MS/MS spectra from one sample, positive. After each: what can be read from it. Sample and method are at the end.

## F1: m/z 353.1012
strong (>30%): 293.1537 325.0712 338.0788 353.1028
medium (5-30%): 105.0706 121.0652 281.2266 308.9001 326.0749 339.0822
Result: Composition C20H17O6+; not identified further. This ion alone may not settle the call. It comes off at 11.0 min.
Assigned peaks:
- 353.1028 = C20H17O6+ precursor
- 338.0788 = C19H14O6+•
- 325.0712 = C18H13O6+
- 105.0706 = C8H9+

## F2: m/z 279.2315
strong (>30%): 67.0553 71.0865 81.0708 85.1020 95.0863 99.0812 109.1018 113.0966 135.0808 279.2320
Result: Composition C18H31O2+; not identified further. Likely class: Fatty Acyls. It comes off at 11.0 min.
Assigned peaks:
- 279.2320 = C18H31O2+ precursor
- 113.0966 = C7H13O+
- 109.1018 = C8H13+
- 99.0812 = C6H11O+
- 95.0863 = C7H11+
- 85.1020 = C6H13+
- 81.0708 = C6H9+
- 71.0865 = C5H11+
- 67.0553 = C5H7+

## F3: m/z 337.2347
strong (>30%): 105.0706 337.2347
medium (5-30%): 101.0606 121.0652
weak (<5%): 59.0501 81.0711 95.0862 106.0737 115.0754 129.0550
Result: C18H34NaO4+; most likely C18H34O4 as [M+Na]+. No structure assigned. It comes off at 11.0 min.
Assigned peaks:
- 337.2347 = C18H34NaO4+ precursor
- 129.0550 = C6H9O3+
- 115.0754 = C6H11O2+
- 105.0706 = C8H9+
- 101.0606 = C5H9O2+
- 95.0862 = C7H11+
- 81.0711 = C6H9+
- 59.0501 = C3H7O+

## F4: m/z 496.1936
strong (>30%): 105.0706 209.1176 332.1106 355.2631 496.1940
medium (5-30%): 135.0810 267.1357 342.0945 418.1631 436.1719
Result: C25H31NNaO8+; most likely C25H31NO8 as [M+Na]+. No structure assigned. It comes off at 11.0 min.
Assigned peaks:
- 496.1940 = C25H31NNaO8+ precursor
- 418.1631 = C23H25NNaO5+
- 342.0945 = C16H17NNaO6+
- 332.1106 = C15H19NNaO6+
- 267.1357 = C16H20NaO2+
- 209.1176 = C12H17O3+
- 105.0706 = C8H9+

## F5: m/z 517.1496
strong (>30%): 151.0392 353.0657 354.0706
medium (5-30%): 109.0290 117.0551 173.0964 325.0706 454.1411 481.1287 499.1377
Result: C29H25O9+; most likely C29H24O9 as [M+H]+. No structure assigned. It comes off at 11.1 min.
Assigned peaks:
- 499.1377 = C29H23O8+
- 481.1287 = C29H21O7+
- 353.0657 = C19H13O7+
- 325.0706 = C18H13O6+
- 173.0964 = C12H13O+
- 151.0392 = C8H7O3+
- 117.0551 = C5H9O3+
- 109.0290 = C6H5O2+

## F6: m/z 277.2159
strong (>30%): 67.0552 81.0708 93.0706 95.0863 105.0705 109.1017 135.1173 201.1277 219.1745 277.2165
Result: Composition C18H29O2+; not identified further. It comes off at 11.1 min.
Assigned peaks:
- 277.2165 = C18H29O2+ precursor
- 219.1745 = C15H23O+
- 135.1173 = C10H15+
- 109.1017 = C8H13+
- 105.0705 = C8H9+
- 95.0863 = C7H11+
- 93.0706 = C7H9+
- 81.0708 = C6H9+
- 67.0552 = C5H7+

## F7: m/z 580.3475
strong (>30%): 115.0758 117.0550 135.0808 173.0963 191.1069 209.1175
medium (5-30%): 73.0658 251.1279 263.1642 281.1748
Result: C31H50NO9+; most likely C31H46O9 as [M+NH4]+. No structure assigned. Likely class: Benzene and substituted derivatives. It comes off at 11.1 min.
Assigned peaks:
- 281.1748 = C16H25O4+
- 263.1642 = C16H23O3+
- 251.1279 = C14H19O4+
- 209.1175 = C12H17O3+
- 191.1069 = C12H15O2+
- 173.0963 = C12H13O+
- 117.0550 = C5H9O3+
- 115.0758 = C6H11O2+
- 73.0658 = C4H9O+

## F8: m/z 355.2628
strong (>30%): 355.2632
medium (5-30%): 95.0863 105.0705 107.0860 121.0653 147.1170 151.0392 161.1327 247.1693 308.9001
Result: Composition C24H35O2+; not identified further. Likely class: Steroids and steroid derivatives. It comes off at 11.1 min.
Assigned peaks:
- 355.2632 = C24H35O2+ precursor
- 247.1693 = C16H23O2+
- 161.1327 = C12H17+
- 147.1170 = C11H15+
- 107.0860 = C8H11+
- 105.0705 = C8H9+
- 95.0863 = C7H11+

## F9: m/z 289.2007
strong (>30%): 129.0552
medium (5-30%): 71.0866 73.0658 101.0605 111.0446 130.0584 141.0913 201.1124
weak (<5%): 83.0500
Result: C15H29O5+; most likely C15H28O5 as [M+H]+. No structure assigned. Likely class: Fatty Acyls. It comes off at 11.1 min.
Assigned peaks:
- 201.1124 = C10H17O4+
- 141.0913 = C8H13O2+
- 129.0552 = C6H9O3+
- 111.0446 = C6H7O2+
- 101.0605 = C5H9O2+
- 83.0500 = C5H7O+
- 73.0658 = C4H9O+
- 71.0866 = C5H11+

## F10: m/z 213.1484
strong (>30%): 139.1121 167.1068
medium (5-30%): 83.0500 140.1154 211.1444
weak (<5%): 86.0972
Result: C12H21O3+; most likely C12H20O3 as [M+H]+. No structure assigned. It comes off at 11.1 min.
Assigned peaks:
- 167.1068 = C10H15O2+
- 139.1121 = C9H15O+
- 83.0500 = C5H7O+

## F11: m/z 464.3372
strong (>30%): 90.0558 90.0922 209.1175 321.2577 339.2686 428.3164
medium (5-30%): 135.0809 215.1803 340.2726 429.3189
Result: C27H45NO5, [M+H]+: Ala-DCA or an isomer (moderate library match). CC(NC(=O)CCC(C)C1CCC2C3CCC4CC(O)CCC4(C)C3CC(O)C12C)C(=O)O The spectrum does not separate it from Alanine conjugated chenodeoxycholic acid (CC(NC(=O)CCC(C)C1CCC2C3C(O)CC4CC(O)CCC4(C)C3CCC12C)C(=O)O). It comes off at 11.2 min.
Assigned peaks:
- 428.3164 = C27H42NO3+
- 339.2686 = C24H35O+
- 321.2577 = C24H33+
- 215.1803 = C16H23+
- 90.0558 = C3H8NO2+

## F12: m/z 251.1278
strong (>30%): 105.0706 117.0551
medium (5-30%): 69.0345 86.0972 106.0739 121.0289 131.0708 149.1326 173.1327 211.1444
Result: C14H19O4+; most likely C14H18O4 as [M+H]+. No structure assigned. It comes off at 11.2 min.
Assigned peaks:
- 173.1327 = C13H17+
- 149.1326 = C11H17+
- 131.0708 = C6H11O3+
- 121.0289 = C7H5O2+
- 117.0551 = C5H9O3+
- 105.0706 = C8H9+
- 69.0345 = C4H5O+

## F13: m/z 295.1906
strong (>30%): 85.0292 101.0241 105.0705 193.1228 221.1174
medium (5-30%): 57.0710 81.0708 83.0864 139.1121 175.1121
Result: C17H27O4+; most likely C17H26O4 as [M+H]+. No structure assigned. It comes off at 11.2 min.
Assigned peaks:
- 221.1174 = C13H17O3+
- 193.1228 = C12H17O2+
- 175.1121 = C12H15O+
- 139.1121 = C9H15O+
- 105.0705 = C8H9+
- 101.0241 = C4H5O3+
- 85.0292 = C4H5O2+
- 83.0864 = C6H11+
- 81.0708 = C6H9+
- 57.0710 = C4H9+

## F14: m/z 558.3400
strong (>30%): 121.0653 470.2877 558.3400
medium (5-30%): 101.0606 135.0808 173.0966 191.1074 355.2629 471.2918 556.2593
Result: C30H49NNaO7+; most likely C30H49NO7 as [M+Na]+. No structure assigned. Likely class: Steroids and steroid derivatives. It comes off at 11.2 min.
Chance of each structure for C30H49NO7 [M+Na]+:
- CCCC(=O)OC1CCC2(C)C(C1)CC(O)C1C2CC(O)C2(C)C(C(C)CCC(=O)NCC(=O)O)CCC12 (in silico) (9%)
- CCCC(=O)OC1CC2C(C(O)CC3CC(O)CCC32C)C2CCC(C(C)CCC(=O)NCC(=O)O)C12C (in silico) (3%)
- none of these (88%)
Assigned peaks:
- 558.3400 = C30H49NNaO7+ precursor
- 470.2877 = C26H41NNaO5+
- 355.2629 = C22H36NaO2+
- 191.1074 = C12H15O2+
- 173.0966 = C12H13O+
- 101.0606 = C5H9O2+

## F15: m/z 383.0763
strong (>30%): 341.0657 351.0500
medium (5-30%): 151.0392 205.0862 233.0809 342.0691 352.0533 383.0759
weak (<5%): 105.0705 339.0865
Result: Composition C20H15O8+; not identified further. This ion alone may not settle the call. It comes off at 11.3 min.
Assigned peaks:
- 383.0759 = C20H15O8+ precursor
- 351.0500 = C19H11O7+
- 341.0657 = C18H13O7+
- 339.0865 = C19H15O6+
- 151.0392 = C8H7O3+
- 105.0705 = C8H9+

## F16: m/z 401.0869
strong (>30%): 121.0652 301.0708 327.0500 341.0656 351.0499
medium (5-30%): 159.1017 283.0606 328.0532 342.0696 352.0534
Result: C20H17O9+; most likely C20H16O9 as [M+H]+. No structure assigned. It comes off at 11.3 min.
Assigned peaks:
- 351.0499 = C19H11O7+
- 341.0656 = C18H13O7+
- 327.0500 = C17H11O7+
- 301.0708 = C16H13O6+
- 283.0606 = C16H11O5+

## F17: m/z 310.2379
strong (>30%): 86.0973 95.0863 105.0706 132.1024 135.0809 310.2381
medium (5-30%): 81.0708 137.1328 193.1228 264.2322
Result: C18H32NO3+; most likely C18H31NO3 as [M+H]+. No structure assigned. Likely class: Carboxylic acids and derivatives. It comes off at 11.3 min.
Assigned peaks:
- 310.2381 = C18H32NO3+ precursor
- 264.2322 = C17H30NO+
- 193.1228 = C12H17O2+
- 137.1328 = C10H17+
- 132.1024 = C6H14NO2+
- 105.0706 = C8H9+
- 95.0863 = C7H11+
- 86.0973 = C5H12N+
- 81.0708 = C6H9+

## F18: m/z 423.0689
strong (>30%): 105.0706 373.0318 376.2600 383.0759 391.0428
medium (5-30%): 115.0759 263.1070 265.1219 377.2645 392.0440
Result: C20H16NaO9+; most likely C20H16O9 as [M+Na]+. No structure assigned. It comes off at 11.3 min.
Assigned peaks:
- 391.0428 = C19H12NaO8+
- 105.0706 = C8H9+

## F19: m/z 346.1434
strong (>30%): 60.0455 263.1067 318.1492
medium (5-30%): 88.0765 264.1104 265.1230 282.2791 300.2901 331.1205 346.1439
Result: Composition C22H20NO3+; not identified further. This ion alone may not settle the call. It comes off at 11.3 min.
Assigned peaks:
- 346.1439 = C22H20NO3+ precursor
- 331.1205 = C21H17NO3+•
- 318.1492 = C21H20NO2+
- 265.1230 = C18H17O2+
- 263.1067 = C18H15O2+
- 88.0765 = C4H10NO+
- 60.0455 = C2H6NO+

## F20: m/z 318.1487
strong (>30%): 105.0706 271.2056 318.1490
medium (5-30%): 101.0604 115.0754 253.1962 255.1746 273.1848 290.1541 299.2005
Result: Composition C21H20NO2+; not identified further. This ion alone may not settle the call. It comes off at 11.3 min.
Assigned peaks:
- 318.1490 = C21H20NO2+ precursor
- 290.1541 = C20H20NO+
- 115.0754 = C6H11O2+
- 105.0706 = C8H9+
- 101.0604 = C5H9O2+

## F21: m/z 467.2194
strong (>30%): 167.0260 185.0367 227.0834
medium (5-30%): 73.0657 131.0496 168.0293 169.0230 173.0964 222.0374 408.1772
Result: No annotation. It comes off at 11.4 min.

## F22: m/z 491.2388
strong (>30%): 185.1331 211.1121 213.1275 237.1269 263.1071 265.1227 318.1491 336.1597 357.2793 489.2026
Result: C25H35N2O8+; most likely C25H31NO8 as [M+NH4]+. No structure assigned. It comes off at 11.4 min.
Chance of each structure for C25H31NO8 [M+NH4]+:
- CC=C(C=C(C)C=C(C)C=CC=C(C)C(=O)C12OC1C(O)(CCOC(C)=O)NC2=O)C(=O)OC (in silico) (12%)
- none of these (88%)
Assigned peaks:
- 336.1597 = C18H24O6+•
- 265.1227 = C18H17O2+
- 263.1071 = C18H15O2+
- 237.1269 = C17H17O+
- 213.1275 = C15H17O+
- 211.1121 = C15H15O+
- 185.1331 = C14H17+

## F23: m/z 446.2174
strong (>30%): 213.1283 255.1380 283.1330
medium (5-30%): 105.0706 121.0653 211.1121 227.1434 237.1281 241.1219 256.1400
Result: Composition C24H32NO7+; not identified further. It comes off at 11.4 min.
Assigned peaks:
- 283.1330 = C18H19O3+
- 255.1380 = C17H19O2+
- 241.1219 = C16H17O2+
- 237.1281 = C17H17O+
- 227.1434 = C16H19O+
- 213.1283 = C15H17O+
- 211.1121 = C15H15O+
- 105.0706 = C8H9+

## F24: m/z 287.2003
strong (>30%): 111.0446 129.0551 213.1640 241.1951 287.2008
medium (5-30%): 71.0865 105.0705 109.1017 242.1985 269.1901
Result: Composition C19H27O2+; not identified further. It comes off at 11.4 min.
Assigned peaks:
- 287.2008 = C19H27O2+ precursor
- 269.1901 = C19H25O+
- 241.1951 = C18H25+
- 213.1640 = C16H21+
- 111.0446 = C6H7O2+
- 109.1017 = C8H13+
- 105.0705 = C8H9+
- 71.0865 = C5H11+

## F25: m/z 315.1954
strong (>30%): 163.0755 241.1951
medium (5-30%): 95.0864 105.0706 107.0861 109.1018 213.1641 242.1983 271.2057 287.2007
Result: Composition C20H27O3+; not identified further. It comes off at 11.4 min.
Assigned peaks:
- 287.2007 = C19H27O2+
- 271.2057 = C19H27O+
- 241.1951 = C18H25+
- 213.1641 = C16H21+
- 163.0755 = C10H11O2+
- 109.1018 = C8H13+
- 107.0861 = C8H11+
- 105.0706 = C8H9+
- 95.0864 = C7H11+

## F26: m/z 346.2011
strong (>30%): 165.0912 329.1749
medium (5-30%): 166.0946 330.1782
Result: Composition C20H28NO4+; not identified further. It comes off at 11.4 min.
Assigned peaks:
- 329.1749 = C20H25O4+
- 165.0912 = C10H13O2+

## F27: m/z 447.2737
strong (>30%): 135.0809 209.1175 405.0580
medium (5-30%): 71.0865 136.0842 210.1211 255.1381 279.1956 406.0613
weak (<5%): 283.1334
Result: C26H39O6+; most likely C26H38O6 as [M+H]+. No structure assigned. Likely class: Benzene and substituted derivatives. It comes off at 11.4 min.
Assigned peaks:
- 279.1956 = C17H27O3+
- 255.1381 = C17H19O2+
- 209.1175 = C12H17O3+
- 71.0865 = C5H11+

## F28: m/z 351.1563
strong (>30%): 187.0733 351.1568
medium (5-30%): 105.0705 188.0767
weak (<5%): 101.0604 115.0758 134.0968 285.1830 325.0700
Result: Composition C20H24NaO4+; not identified further. This ion alone may not settle the call. It comes off at 11.4 min.
Assigned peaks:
- 351.1568 = C20H24NaO4+ precursor
- 187.0733 = C10H12NaO2+
- 115.0758 = C6H11O2+
- 105.0705 = C8H9+
- 101.0604 = C5H9O2+

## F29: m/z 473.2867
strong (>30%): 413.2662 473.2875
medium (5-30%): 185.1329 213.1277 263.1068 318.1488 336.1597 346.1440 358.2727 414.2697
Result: C26H42NaO6+; most likely C26H42O6 as [M+Na]+. No structure assigned. Likely class: Steroids and steroid derivatives. It comes off at 11.5 min.
Assigned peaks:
- 473.2875 = C26H42NaO6+ precursor
- 413.2662 = C24H38NaO4+
- 213.1277 = C15H17O+
- 185.1329 = C14H17+

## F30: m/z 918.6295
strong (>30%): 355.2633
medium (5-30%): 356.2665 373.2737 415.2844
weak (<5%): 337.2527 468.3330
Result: Composition C52H88NO12+; not identified further. This ion alone may not settle the call. It comes off at 11.5 min.
Assigned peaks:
- 468.3330 = C26H46NO6+
- 415.2844 = C26H39O4+
- 373.2737 = C24H37O3+
- 355.2633 = C24H35O2+
- 337.2527 = C24H33O+

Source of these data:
Organism or sample type: Fusarium fujikuroi
Mass spectrometer: Q Exactive
Sample: medium: low-nitrogen ICI medium (6 mM NH4NO3); material: culture extract; treatment: conditioned medium of R. solanacearum GMI1000 (ralsolamycin producer)
Study: Fusarium
